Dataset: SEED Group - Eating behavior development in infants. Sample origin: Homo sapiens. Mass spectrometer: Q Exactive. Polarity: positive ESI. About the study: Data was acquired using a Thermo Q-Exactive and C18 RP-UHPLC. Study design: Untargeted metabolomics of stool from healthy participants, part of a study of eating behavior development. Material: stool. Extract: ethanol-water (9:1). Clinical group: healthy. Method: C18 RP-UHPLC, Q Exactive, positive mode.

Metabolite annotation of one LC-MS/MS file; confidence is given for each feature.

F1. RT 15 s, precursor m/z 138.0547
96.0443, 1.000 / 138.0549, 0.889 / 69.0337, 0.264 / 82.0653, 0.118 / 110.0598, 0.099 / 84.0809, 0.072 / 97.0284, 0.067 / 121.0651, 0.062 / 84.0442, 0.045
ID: The ion is C7H8NO2+. Possibly formed in the source. Confidence 1.00.
Annotated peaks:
- m/z 69.0337 C4H5O+ (loss of C3H3NO)
- m/z 82.0653 C5H8N+ (loss of C2O2)
- m/z 84.0442 C4H6NO+ (loss of C3H2O)
- m/z 96.0443 C5H6NO+ (loss of C2H2O)
- m/z 97.0284 C5H5O2+ (loss of C2H3N)
- m/z 110.0598 C6H8NO+ (loss of CO)
- m/z 138.0549 C7H8NO2+ (precursor)

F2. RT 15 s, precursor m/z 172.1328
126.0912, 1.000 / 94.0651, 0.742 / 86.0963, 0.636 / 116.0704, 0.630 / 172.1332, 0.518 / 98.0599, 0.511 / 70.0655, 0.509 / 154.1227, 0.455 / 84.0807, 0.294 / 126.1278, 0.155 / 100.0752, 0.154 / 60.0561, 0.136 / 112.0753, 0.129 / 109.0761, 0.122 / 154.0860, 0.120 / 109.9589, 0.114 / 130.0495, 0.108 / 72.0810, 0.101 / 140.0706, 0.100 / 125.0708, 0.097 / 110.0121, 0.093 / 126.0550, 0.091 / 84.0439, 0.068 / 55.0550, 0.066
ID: Likely formula C9H17NO2 ([M+H]+, ion C9H18NO2+). Confidence 0.79.
Annotated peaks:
- m/z 55.0550 C4H7+
- m/z 70.0655 C4H8N+
- m/z 72.0810 C4H10N+
- m/z 84.0439 C4H6NO+ (loss of C5H12O)
- m/z 84.0807 C5H10N+ (loss of C4H8O2)
- m/z 86.0963 C5H12N+ (loss of C4H6O2)
- m/z 94.0651 C6H8N+ (loss of C3H10O2)
- m/z 98.0599 C5H8NO+ (loss of C4H10O)
- m/z 100.0752 C5H10NO+ (loss of C4H8O)
- m/z 112.0753 C6H10NO+ (loss of C3H8O)
- m/z 116.0704 C5H10NO2+ (loss of C4H8)
- m/z 126.0912 C7H12NO+ (loss of C2H6O)
- m/z 126.1278 C8H16N+ (loss of CH2O2)
- m/z 154.1227 C9H16NO+ (loss of H2O)
- m/z 172.1332 C9H18NO2+ (precursor)

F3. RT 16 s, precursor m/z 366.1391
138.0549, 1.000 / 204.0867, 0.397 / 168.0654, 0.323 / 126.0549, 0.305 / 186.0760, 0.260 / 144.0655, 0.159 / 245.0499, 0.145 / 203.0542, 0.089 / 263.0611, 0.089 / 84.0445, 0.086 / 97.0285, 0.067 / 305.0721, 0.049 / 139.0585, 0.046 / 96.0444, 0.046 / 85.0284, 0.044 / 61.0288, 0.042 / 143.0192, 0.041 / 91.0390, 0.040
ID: The ion is C14H24NO10+. Likely class: Organooxygen compounds. Confidence 1.00.
Annotated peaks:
- m/z 61.0288 C2H5O2+
- m/z 84.0445 C4H6NO+
- m/z 85.0284 C4H5O2+
- m/z 91.0390 C3H7O3+
- m/z 96.0444 C5H6NO+
- m/z 97.0285 C5H5O2+
- m/z 126.0549 C6H8NO2+
- m/z 138.0549 C7H8NO2+
- m/z 143.0192 C2H7O7+
- m/z 144.0655 C6H10NO3+
- m/z 168.0654 C8H10NO3+
- m/z 186.0760 C8H12NO4+
- m/z 203.0542 C8H11O6+
- m/z 204.0867 C8H14NO5+
- m/z 245.0499 C6H13O10+

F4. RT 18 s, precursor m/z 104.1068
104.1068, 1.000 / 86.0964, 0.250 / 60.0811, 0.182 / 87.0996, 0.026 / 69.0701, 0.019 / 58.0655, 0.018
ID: The ion is C5H14NO+. Confidence 1.00.
Annotated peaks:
- m/z 58.0655 C3H8N+ (loss of C2H6O)
- m/z 60.0811 C3H10N+ (loss of C2H4O)
- m/z 69.0701 C5H9+ (loss of H2O + NH3)
- m/z 86.0964 C5H12N+ (loss of H2O)
- m/z 104.1068 C5H14NO+ (precursor)

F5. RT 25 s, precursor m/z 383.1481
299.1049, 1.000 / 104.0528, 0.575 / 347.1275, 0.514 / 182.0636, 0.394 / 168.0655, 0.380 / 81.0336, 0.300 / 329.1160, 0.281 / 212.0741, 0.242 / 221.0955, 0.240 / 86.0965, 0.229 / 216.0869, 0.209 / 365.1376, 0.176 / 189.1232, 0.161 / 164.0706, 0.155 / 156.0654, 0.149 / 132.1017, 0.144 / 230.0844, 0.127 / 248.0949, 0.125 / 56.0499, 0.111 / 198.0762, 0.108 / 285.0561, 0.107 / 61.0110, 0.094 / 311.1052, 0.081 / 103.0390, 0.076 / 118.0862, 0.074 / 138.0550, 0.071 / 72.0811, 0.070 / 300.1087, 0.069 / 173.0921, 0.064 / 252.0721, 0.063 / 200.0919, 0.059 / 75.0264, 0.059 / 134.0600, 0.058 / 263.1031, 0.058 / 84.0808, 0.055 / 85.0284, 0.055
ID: Likely formula C14H26N2O8S ([M+H]+, ion C14H27N2O8S+). Likely class: Carboxylic acids and derivatives. Confidence 0.94.
Ranked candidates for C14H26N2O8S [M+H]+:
- CSCCC(NCC(=O)C(O)C(O)C(O)CO)C(=O)NC(C)C(=O)O (in silico) (0.09)
- CSCCC(NC(=O)C(C)NCC(=O)C(O)C(O)C(O)CO)C(=O)O (in silico) (0.03)
- not listed (0.88)
Annotated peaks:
- m/z 56.0499 C3H6N+
- m/z 61.0110 C2H5S+
- m/z 72.0811 C4H10N+
- m/z 75.0264 C3H7S+
- m/z 81.0336 C5H5O+
- m/z 84.0808 C5H10N+
- m/z 85.0284 C4H5O2+
- m/z 86.0965 C5H12N+
- m/z 103.0390 C4H7O3+
- m/z 104.0528 C4H10NS+
- m/z 118.0862 C5H12NO2+
- m/z 132.1017 C6H14NO2+
- m/z 134.0600 C8H8NO+
- m/z 138.0550 C7H8NO2+
- m/z 156.0654 C7H10NO3+
- m/z 164.0706 C9H10NO2+
- m/z 168.0655 C8H10NO3+
- m/z 173.0921 C7H13N2O3+
- m/z 182.0636 C9H12NOS+
- m/z 189.1232 C8H17N2O3+
- m/z 198.0762 C9H12NO4+
- m/z 200.0919 C9H14NO4+
- m/z 216.0869 C9H14NO5+
- m/z 221.0955 C8H17N2O3S+
- m/z 230.0844 C10H16NO3S+
- m/z 248.0949 C10H18NO4S+
- m/z 252.0721 C8H14NO8+
- m/z 263.1031 C13H15N2O4+
- m/z 299.1049 C13H19N2O4S+ (loss of CH8O4)
- m/z 311.1052 C14H19N2O4S+ (loss of H8O4)
- m/z 329.1160 C14H21N2O5S+ (loss of 3 H2O)
- m/z 347.1275 C14H23N2O6S+ (loss of 2 H2O)
- m/z 365.1376 C14H25N2O7S+ (loss of H2O)

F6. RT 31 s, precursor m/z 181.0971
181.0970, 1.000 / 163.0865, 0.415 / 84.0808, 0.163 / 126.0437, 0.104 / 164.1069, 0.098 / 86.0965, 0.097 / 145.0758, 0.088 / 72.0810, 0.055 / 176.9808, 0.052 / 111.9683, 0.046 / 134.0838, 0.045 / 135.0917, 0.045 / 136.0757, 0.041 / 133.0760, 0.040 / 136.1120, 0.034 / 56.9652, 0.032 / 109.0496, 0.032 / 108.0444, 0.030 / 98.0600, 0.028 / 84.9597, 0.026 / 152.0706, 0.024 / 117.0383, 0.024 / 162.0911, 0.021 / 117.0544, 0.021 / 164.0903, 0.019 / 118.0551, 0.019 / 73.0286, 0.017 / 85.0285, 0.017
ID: The ion is C9H13N2O2+. Confidence 0.99.
Annotated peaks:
- m/z 72.0810 C4H10N+
- m/z 73.0286 C3H5O2+
- m/z 84.0808 C5H10N+ (loss of C4H3NO2)
- m/z 85.0285 C4H5O2+ (loss of C5H8N2)
- m/z 98.0600 C5H8NO+ (loss of C4H5NO)
- m/z 108.0444 C6H6NO+ (loss of C3H7NO)
- m/z 134.0838 C8H10N2+•
- m/z 135.0917 C8H11N2+ (loss of CH2O2)
- m/z 136.0757 C8H10NO+ (loss of CH3NO)
- m/z 145.0758 C9H9N2+ (loss of 2 H2O)
- m/z 152.0706 C8H10NO2+ (loss of CH3N)
- m/z 163.0865 C9H11N2O+ (loss of H2O)
- m/z 181.0970 C9H13N2O2+ (precursor)

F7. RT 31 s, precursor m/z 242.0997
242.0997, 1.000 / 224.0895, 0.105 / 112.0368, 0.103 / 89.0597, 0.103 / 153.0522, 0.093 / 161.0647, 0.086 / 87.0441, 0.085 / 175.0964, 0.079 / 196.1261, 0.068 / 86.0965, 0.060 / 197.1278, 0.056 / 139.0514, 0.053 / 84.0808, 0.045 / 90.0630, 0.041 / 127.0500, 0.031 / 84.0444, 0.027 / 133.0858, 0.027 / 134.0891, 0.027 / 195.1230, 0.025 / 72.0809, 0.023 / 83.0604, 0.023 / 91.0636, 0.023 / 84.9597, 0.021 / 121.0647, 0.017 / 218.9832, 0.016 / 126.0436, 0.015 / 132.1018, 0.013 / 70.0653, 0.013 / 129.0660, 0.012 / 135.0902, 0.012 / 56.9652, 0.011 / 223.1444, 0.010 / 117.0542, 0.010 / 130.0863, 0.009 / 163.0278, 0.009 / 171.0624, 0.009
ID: Likely formula C9H17NO5 ([M+Na]+, ion C9H17NNaO5+). Confidence 0.97.
Ranked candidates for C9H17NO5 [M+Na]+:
- pantothenic acid, CC(C)(CO)C(O)C(=O)NCCC(=O)O (0.28)
- not listed (0.72)
Annotated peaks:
- m/z 70.0653 C4H8N+
- m/z 72.0809 C4H10N+
- m/z 84.0444 C4H6NO+
- m/z 84.0808 C5H10N+
- m/z 86.0965 C5H12N+
- m/z 87.0441 C4H7O2+
- m/z 89.0597 C4H9O2+
- m/z 112.0368 C3H7NNaO2+
- m/z 117.0542 C5H9O3+
- m/z 121.0647 C8H9O+
- m/z 130.0863 C6H12NO2+
- m/z 132.1018 C6H14NO2+
- m/z 153.0522 C6H10NaO3+ (loss of C3H7NO2)
- m/z 171.0624 C6H12NaO4+ (loss of C3H5NO)
- m/z 175.0964 C8H15O4+ (loss of CH2NNaO)
- m/z 224.0895 C9H15NNaO4+ (loss of H2O)
- m/z 242.0997 C9H17NNaO5+ (precursor)

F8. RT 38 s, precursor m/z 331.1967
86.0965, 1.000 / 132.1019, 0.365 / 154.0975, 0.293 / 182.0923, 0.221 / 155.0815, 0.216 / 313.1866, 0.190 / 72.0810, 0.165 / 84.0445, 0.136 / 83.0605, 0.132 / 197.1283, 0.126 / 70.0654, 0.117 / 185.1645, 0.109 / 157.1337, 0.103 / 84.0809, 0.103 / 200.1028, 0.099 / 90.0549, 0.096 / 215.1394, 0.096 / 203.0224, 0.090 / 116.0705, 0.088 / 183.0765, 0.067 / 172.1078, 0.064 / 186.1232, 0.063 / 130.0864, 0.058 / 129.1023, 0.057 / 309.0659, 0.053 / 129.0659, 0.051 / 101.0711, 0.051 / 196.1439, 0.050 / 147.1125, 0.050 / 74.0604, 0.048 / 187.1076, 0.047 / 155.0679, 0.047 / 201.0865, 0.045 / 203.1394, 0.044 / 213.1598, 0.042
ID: Likely formula C14H26N4O5 ([M+H]+, ion C14H27N4O5+). Confidence 0.96.
Annotated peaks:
- m/z 70.0654 C4H8N+
- m/z 72.0810 C4H10N+
- m/z 74.0604 C3H8NO+
- m/z 83.0605 C4H7N2+
- m/z 84.0445 C4H6NO+
- m/z 84.0809 C5H10N+
- m/z 86.0965 C5H12N+
- m/z 90.0549 C3H8NO2+
- m/z 101.0711 C4H9N2O+
- m/z 116.0705 C5H10NO2+
- m/z 129.0659 C5H9N2O2+
- m/z 129.1023 C6H13N2O+
- m/z 130.0864 C6H12NO2+
- m/z 132.1019 C6H14NO2+
- m/z 147.1125 C6H15N2O2+
- m/z 154.0975 C7H12N3O+
- m/z 155.0815 C7H11N2O2+
- m/z 157.1337 C8H17N2O+
- m/z 172.1078 C7H14N3O2+
- m/z 182.0923 C8H12N3O2+
- m/z 183.0765 C8H11N2O3+
- m/z 185.1645 C10H21N2O+
- m/z 186.1232 C8H16N3O2+
- m/z 187.1076 C8H15N2O3+
- m/z 196.1439 C10H18N3O+
- m/z 197.1283 C10H17N2O2+
- m/z 200.1028 C8H14N3O3+
- m/z 201.0865 C8H13N2O4+
- m/z 203.1394 C9H19N2O3+
- m/z 213.1598 C11H21N2O2+
- m/z 215.1394 C10H19N2O3+
- m/z 313.1866 C14H25N4O4+ (loss of H2O)

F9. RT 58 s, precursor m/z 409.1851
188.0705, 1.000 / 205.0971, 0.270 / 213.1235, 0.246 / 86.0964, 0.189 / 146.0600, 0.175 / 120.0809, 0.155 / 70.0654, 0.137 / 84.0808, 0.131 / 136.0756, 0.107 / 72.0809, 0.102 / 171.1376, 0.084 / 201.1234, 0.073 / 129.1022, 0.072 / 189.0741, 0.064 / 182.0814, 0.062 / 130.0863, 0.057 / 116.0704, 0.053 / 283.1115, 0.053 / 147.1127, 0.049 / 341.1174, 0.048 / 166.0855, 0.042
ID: The ion is C22H25N4O4+. Confidence 0.98.
Ranked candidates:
- Tryptophan, NC(Cc1c[nH]c2ccccc12)C(=O)O as [2M+H]+ (0.30)
- NCC(=O)NC(Cc1ccccc1)C(=O)NC(Cc1c[nH]c2ccccc12)C(=O)O as [M+H]+ (0.08)
- not listed (0.62)
Annotated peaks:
- m/z 70.0654 C4H8N+
- m/z 72.0809 C4H10N+
- m/z 84.0808 C5H10N+
- m/z 86.0964 C5H12N+
- m/z 116.0704 C5H10NO2+
- m/z 120.0809 C8H10N+
- m/z 129.1022 C6H13N2O+
- m/z 130.0863 C6H12NO2+
- m/z 136.0756 C8H10NO+
- m/z 146.0600 C9H8NO+
- m/z 147.1127 C6H15N2O2+
- m/z 166.0855 C9H12NO2+
- m/z 171.1376 C10H19O2+
- m/z 182.0814 C9H12NO3+
- m/z 188.0705 C11H10NO2+
- m/z 201.1234 C9H17N2O3+
- m/z 205.0971 C11H13N2O2+
- m/z 213.1235 C10H17N2O3+

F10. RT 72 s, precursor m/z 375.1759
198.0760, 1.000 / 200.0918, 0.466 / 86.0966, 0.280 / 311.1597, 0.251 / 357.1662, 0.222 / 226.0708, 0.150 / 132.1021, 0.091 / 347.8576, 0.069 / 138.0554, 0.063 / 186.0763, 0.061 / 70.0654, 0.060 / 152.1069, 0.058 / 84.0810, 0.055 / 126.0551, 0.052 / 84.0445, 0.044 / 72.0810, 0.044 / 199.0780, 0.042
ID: Tentative composition C16H27N2O8+. Confidence 0.89.
Ranked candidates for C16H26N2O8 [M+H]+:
- CCOC(=O)C1OC1C(=O)NC(C(=O)NC(C(=O)O)C(C)CC)C(C)O (0.31)
- not listed (0.69)
Annotated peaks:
- m/z 70.0654 C4H8N+
- m/z 72.0810 C4H10N+
- m/z 84.0445 C4H6NO+
- m/z 84.0810 C5H10N+
- m/z 86.0966 C5H12N+
- m/z 126.0551 C6H8NO2+
- m/z 132.1021 C6H14NO2+
- m/z 138.0554 C7H8NO2+
- m/z 152.1069 C9H14NO+
- m/z 186.0763 C8H12NO4+
- m/z 198.0760 C9H12NO4+
- m/z 200.0918 C9H14NO4+
- m/z 226.0708 C10H12NO5+
- m/z 311.1597 C15H23N2O5+ (loss of CH2O2 + H2O)
- m/z 357.1662 C16H25N2O7+ (loss of H2O)

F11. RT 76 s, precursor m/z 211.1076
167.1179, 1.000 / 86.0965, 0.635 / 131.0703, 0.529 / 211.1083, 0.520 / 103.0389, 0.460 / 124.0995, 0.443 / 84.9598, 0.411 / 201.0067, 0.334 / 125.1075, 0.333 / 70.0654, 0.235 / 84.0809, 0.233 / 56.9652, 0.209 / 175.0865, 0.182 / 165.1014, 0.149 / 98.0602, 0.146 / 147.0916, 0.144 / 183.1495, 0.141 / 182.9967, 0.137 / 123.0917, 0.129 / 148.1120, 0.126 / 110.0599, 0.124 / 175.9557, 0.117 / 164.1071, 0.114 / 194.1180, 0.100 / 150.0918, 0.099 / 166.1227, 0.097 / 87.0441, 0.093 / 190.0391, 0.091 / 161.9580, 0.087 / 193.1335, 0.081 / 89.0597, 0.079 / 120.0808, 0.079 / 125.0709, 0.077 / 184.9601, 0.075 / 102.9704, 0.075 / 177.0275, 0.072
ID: The ion is C10H15N2O3+. Confidence 0.99.
Annotated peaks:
- m/z 70.0654 C4H8N+
- m/z 84.0809 C5H10N+
- m/z 86.0965 C5H12N+
- m/z 87.0441 C4H7O2+
- m/z 89.0597 C4H9O2+
- m/z 98.0602 C5H8NO+
- m/z 103.0389 C4H7O3+
- m/z 110.0599 C6H8NO+
- m/z 120.0808 C8H10N+ (loss of C2H5NO3)
- m/z 123.0917 C7H11N2+ (loss of C3H4O3)
- m/z 125.0709 C6H9N2O+ (loss of C4H6O2)
- m/z 125.1075 C7H13N2+ (loss of C3H2O3)
- m/z 131.0703 C6H11O3+ (loss of C4H4N2)
- m/z 147.0916 C9H11N2+ (loss of CH2O2 + H2O)
- m/z 150.0918 C9H12NO+ (loss of CH3NO2)
- m/z 165.1014 C9H13N2O+ (loss of CH2O2)
- m/z 167.1179 C9H15N2O+ (loss of CO2)
- m/z 175.0865 C10H11N2O+ (loss of 2 H2O)
- m/z 211.1083 C10H15N2O3+ (precursor)

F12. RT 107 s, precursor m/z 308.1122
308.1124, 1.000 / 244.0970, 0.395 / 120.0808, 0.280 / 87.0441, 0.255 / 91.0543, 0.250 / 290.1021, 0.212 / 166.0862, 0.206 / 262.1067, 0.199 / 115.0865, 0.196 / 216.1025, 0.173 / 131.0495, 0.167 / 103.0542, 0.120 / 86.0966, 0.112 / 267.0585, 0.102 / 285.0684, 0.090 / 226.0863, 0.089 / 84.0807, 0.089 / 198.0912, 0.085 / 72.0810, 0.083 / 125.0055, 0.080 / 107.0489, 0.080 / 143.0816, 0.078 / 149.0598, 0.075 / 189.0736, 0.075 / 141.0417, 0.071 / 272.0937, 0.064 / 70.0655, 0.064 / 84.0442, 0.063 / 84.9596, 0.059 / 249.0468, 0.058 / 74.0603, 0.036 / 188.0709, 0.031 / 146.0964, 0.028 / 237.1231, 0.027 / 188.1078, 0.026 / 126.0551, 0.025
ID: Likely formula C15H17NO6 ([M+H]+, ion C15H18NO6+). Confidence 0.72.
Annotated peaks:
- m/z 70.0655 C4H8N+
- m/z 72.0810 C4H10N+
- m/z 74.0603 C3H8NO+
- m/z 84.0442 C4H6NO+
- m/z 84.0807 C5H10N+
- m/z 86.0966 C5H12N+
- m/z 87.0441 C4H7O2+
- m/z 91.0543 C7H7+
- m/z 103.0542 C8H7+
- m/z 107.0489 C7H7O+
- m/z 120.0808 C8H10N+
- m/z 126.0551 C6H8NO2+
- m/z 131.0495 C9H7O+
- m/z 141.0417 C6H7NO3+•
- m/z 146.0964 C10H12N+
- m/z 149.0598 C9H9O2+
- m/z 166.0862 C9H12NO2+
- m/z 188.0709 C11H10NO2+
- m/z 188.1078 C12H14NO+
- m/z 198.0912 C13H12NO+
- m/z 216.1025 C13H14NO2+ (loss of C2H4O4)
- m/z 226.0863 C14H12NO2+ (loss of CH6O4)
- m/z 244.0970 C14H14NO3+ (loss of CH2O2 + H2O)
- m/z 262.1067 C14H16NO4+ (loss of CH2O2)
- m/z 290.1021 C15H16NO5+ (loss of H2O)
- m/z 308.1124 C15H18NO6+ (precursor)

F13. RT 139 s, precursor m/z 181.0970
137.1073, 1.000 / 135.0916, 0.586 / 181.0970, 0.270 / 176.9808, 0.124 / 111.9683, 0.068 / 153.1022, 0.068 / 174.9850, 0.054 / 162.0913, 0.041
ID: The ion is C9H13N2O2+. Confidence 1.00.
Annotated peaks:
- m/z 135.0916 C8H11N2+ (loss of CH2O2)
- m/z 137.1073 C8H13N2+ (loss of CO2)
- m/z 153.1022 C8H13N2O+ (loss of CO)
- m/z 181.0970 C9H13N2O2+ (precursor)

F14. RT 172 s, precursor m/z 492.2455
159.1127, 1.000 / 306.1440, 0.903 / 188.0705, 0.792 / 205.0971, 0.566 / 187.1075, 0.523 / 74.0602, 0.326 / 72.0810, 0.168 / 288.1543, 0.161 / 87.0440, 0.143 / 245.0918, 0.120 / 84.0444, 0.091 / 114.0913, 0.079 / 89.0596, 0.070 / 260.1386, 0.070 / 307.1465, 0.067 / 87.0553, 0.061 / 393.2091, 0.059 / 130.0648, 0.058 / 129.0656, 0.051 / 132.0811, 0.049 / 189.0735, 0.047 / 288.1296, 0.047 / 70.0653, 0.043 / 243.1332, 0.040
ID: Likely formula C23H33N5O7 ([M+H]+, ion C23H34N5O7+). Confidence 0.99.
Ranked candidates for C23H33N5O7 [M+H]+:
- CC(C)C(NC(=O)C(N)CO)C(=O)NC(C(=O)NC(Cc1c[nH]c2ccccc12)C(=O)O)C(C)O (in silico) (0.21)
- not listed (0.79)
Annotated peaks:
- m/z 70.0653 C4H8N+
- m/z 72.0810 C4H10N+
- m/z 74.0602 C3H8NO+
- m/z 84.0444 C4H6NO+
- m/z 87.0440 C4H7O2+
- m/z 87.0553 C3H7N2O+
- m/z 89.0596 C4H9O2+
- m/z 114.0913 C6H12NO+
- m/z 129.0656 C5H9N2O2+
- m/z 130.0648 C9H8N+
- m/z 132.0811 C9H10N+
- m/z 159.1127 C7H15N2O2+
- m/z 187.1075 C8H15N2O3+
- m/z 188.0705 C11H10NO2+
- m/z 205.0971 C11H13N2O2+
- m/z 243.1332 C11H19N2O4+
- m/z 245.0918 C13H13N2O3+
- m/z 260.1386 C14H18N3O2+
- m/z 288.1296 C10H18N5O5+
- m/z 288.1543 C12H22N3O5+
- m/z 306.1440 C15H20N3O4+

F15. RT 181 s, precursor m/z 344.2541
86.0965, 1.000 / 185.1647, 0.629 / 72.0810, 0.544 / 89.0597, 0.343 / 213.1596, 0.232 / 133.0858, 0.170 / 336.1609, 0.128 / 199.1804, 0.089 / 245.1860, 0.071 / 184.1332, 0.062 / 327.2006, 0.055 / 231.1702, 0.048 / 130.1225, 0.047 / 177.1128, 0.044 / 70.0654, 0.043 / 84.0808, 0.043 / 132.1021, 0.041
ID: Likely formula C17H33N3O4 ([M+H]+, ion C17H34N3O4+). Confidence 0.98.
Annotated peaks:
- m/z 70.0654 C4H8N+
- m/z 72.0810 C4H10N+
- m/z 84.0808 C5H10N+
- m/z 86.0965 C5H12N+
- m/z 130.1225 C7H16NO+
- m/z 132.1021 C6H14NO2+
- m/z 184.1332 C10H18NO2+
- m/z 185.1647 C10H21N2O+
- m/z 199.1804 C11H23N2O+
- m/z 213.1596 C11H21N2O2+
- m/z 231.1702 C11H23N2O3+
- m/z 245.1860 C12H25N2O3+ (loss of C5H9NO)

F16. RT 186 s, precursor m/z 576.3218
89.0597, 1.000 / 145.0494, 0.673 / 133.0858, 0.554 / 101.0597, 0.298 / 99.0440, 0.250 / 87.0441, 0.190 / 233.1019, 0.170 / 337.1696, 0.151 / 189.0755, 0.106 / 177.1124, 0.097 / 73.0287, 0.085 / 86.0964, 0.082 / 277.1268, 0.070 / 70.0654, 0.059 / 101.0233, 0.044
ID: Likely formula C24H46O14 ([M+NH4]+, ion C24H50NO14+). Confidence 0.97.
Ranked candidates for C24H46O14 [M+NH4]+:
- O=C(O)CCC(=O)OCCOCCOCCOCCOCCOCCOCCOCCOCCOCCO (in silico) (0.16)
- not listed (0.84)
Annotated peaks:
- m/z 73.0287 C3H5O2+
- m/z 87.0441 C4H7O2+
- m/z 89.0597 C4H9O2+
- m/z 99.0440 C5H7O2+
- m/z 101.0233 C4H5O3+
- m/z 101.0597 C5H9O2+
- m/z 145.0494 C6H9O4+
- m/z 177.1124 C8H17O4+
- m/z 189.0755 C8H13O5+
- m/z 233.1019 C10H17O6+

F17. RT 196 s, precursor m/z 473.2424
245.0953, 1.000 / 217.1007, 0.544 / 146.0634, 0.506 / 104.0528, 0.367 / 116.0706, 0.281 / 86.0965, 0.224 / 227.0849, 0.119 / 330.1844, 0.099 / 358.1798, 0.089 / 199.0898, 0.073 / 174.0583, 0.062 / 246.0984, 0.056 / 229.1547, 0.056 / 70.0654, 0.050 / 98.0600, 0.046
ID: Likely formula C21H36N4O6S ([M+H]+, ion C21H37N4O6S+). Confidence 0.96.
Ranked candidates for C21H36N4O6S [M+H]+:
- CCC(C)C(NC(=O)C(C)NC(=O)C(CCSC)NC(C)=O)C(=O)N1CCCC1C(=O)O (in silico) (0.09)
- CSCCC(NC(C)=O)C(=O)NC(C)C(=O)NC(CC(C)C)C(=O)N1CCCC1C(=O)O (in silico) (0.05)
- not listed (0.86)
Annotated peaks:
- m/z 70.0654 C4H8N+
- m/z 86.0965 C5H12N+
- m/z 98.0600 C5H8NO+
- m/z 104.0528 C4H10NS+
- m/z 116.0706 C5H10NO2+
- m/z 146.0634 C6H12NOS+
- m/z 174.0583 C7H12NO2S+
- m/z 199.0898 C9H15N2OS+
- m/z 229.1547 C11H21N2O3+
- m/z 330.1844 C15H28N3O3S+
- m/z 358.1798 C16H28N3O4S+

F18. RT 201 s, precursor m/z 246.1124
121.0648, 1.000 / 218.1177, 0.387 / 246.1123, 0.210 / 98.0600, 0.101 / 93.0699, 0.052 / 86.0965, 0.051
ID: The ion is C14H16NO3+. Confidence 1.00.
Annotated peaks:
- m/z 93.0699 C7H9+
- m/z 98.0600 C5H8NO+
- m/z 121.0648 C8H9O+
- m/z 218.1177 C13H16NO2+ (loss of CO)
- m/z 246.1123 C14H16NO3+ (precursor)
